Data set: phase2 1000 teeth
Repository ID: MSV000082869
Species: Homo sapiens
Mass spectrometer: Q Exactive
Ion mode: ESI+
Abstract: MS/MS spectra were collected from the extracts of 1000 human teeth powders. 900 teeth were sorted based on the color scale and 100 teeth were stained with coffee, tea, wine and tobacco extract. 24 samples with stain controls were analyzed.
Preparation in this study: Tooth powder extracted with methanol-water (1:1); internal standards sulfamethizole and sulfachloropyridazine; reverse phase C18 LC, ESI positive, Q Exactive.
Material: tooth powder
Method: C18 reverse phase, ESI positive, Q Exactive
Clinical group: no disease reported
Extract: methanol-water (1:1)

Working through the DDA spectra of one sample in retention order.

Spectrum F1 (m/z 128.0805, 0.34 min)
{"mz_array": [128.0806,86.0593,110.0703,98.0704,84.0801,111.0543,110.0954,82.0645,84.0550,110.0784,83.0598,105.0024,100.0235,100.0860,83.0676,85.0641,100.0749,118.0337], "intensity_array": [100,32,14,9,8,8,6,6,5,3,3,2,2,2,2,2,2,1], "label": ["C5H10N3O+ (precursor)","C4H8NO+","C5H8N3+","C4H8N3+","","C5H7N2O+","","","C3H6N3+","","C4H7N2+","","","C4H10N3+","","","",""]}
Best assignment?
Composition C5H10N3O+; not identified further. Estimated probability 0.99.

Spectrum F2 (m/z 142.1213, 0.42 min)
{"mz_array": [84.0801,142.1213,96.0435,100.0748,113.9626,124.0857,82.0645,124.0746,124.0382,79.0537,90.9469], "intensity_array": [100,21,9,8,6,5,5,4,4,3,3], "label": ["C5H10N+","C8H16NO+ (precursor)","","C5H10NO+","","","C5H8N+","","","",""]}
Which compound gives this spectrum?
Composition C8H16NO+; not identified further. Estimated probability 1.00.
Structure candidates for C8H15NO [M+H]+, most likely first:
- Hygrine, CC(=O)CC1CCCN1C: 24%
- Pelletierine, CC(=O)CC1CCCCN1: 10%
- other: 66%

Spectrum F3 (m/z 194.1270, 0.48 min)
{"mz_array": [194.1277,176.1168,177.1005,135.0904,177.1367,135.0428,149.1059,151.0853,149.0695,123.0904,166.1322,163.0851,121.0748,84.0790,125.0698,177.0646], "intensity_array": [100,34,9,6,5,5,4,3,2,2,2,2,2,1,1,1], "label": ["C10H16N3O+ (precursor)","C10H14N3+","C10H13N2O+","C8H11N2+","","","C9H13N2+","C8H11N2O+","C8H9N2O+","C7H11N2+","C9H16N3+","C9H11N2O+","C7H9N2+","","",""]}
Which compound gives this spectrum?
Composition C10H16N3O+; not identified further. Estimated probability 0.99.

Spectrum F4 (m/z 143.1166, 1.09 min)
{"mz_array": [86.0958,79.0174,88.0225,98.0593,120.0226,126.0539], "intensity_array": [100,39,18,15,6,3], "label": ["C5H12N+","","","C5H8NO+","",""]}
What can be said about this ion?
Composition C7H15N2O+; not identified further. Estimated probability 0.98.

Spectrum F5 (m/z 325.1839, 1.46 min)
{"mz_array": [129.1010,197.0901,169.0956,126.0538,98.0592,179.0799,254.1111,307.1732,210.1218,325.1835,226.1531], "intensity_array": [100,26,19,18,18,11,10,7,7,4,4], "label": ["C6H13N2O+","C9H13N2O3+","C8H13N2O2+","C6H8NO2+","C5H8NO+","C9H11N2O2+","C11H16N3O4+","C15H23N4O3+","C10H16N3O2+","C15H25N4O4+ (precursor)",""]}
Annotation?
Ion C15H25N4O4+, likely [M+H]+ of C15H24N4O4; structure open. Class: Carboxylic acids and derivatives. Estimated probability 0.91.
Structure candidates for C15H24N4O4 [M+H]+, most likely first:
- CC(NC(=O)C1CCCN1C=O)C(=O)NCC(=O)N1CCCC1 (in silico): 16%
- other: 84%

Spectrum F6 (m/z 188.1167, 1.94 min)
{"mz_array": [188.1164,105.0690,86.0595,118.0639,100.0746,84.0548,153.0893,107.0842,146.0697], "intensity_array": [100,42,2,2,2,2,2,1,1], "label": ["C11H14N3+ (precursor)","C8H9+","","C8H8N+","","","","",""]}
Annotation?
Composition C11H14N3+; not identified further. Estimated probability 0.93.

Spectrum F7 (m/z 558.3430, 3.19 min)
{"mz_array": [215.1260,89.0589,86.0957,259.1513,120.0796,303.1786,459.2330,125.0956,199.1313,133.0842,284.8787,86.0594], "intensity_array": [100,23,18,10,10,10,7,7,6,5,5,4], "label": ["C11H19O4+","C4H9O2+","","C13H23O5+","","C15H27O6+","","C8H13O+","C11H19O3+","C6H13O3+","",""]}
Annotation?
Ion C25H52NO12+, likely [M+NH4]+ of C25H48O12; structure open. Estimated probability 0.95.
Structure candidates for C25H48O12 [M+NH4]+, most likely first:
- O=C(O)CCCCCCCC(=O)OCCOCCOCCOCCOCCOCCOCCOCCO (in silico): 13%
- O=C(CCCCCCCC(=O)OCCOCCOCCOCCO)OCCOCCOCCOCCO (in silico): 9%
- other: 78%

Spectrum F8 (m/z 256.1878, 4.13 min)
{"mz_array": [105.0689,135.1003,89.0589,232.9268,117.0900,238.1864,176.9366], "intensity_array": [100,68,16,5,4,3,3], "label": ["C8H9+","C6H15O3+","","","","",""]}
Annotation?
Ion C14H26NO3+, likely [M+NH4]+ of C14H22O3; structure open. Estimated probability 0.93.
Structure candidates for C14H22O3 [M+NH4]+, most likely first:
- CCOCCOCCOC(C)c1ccccc1 (in silico): 15%
- other: 85%
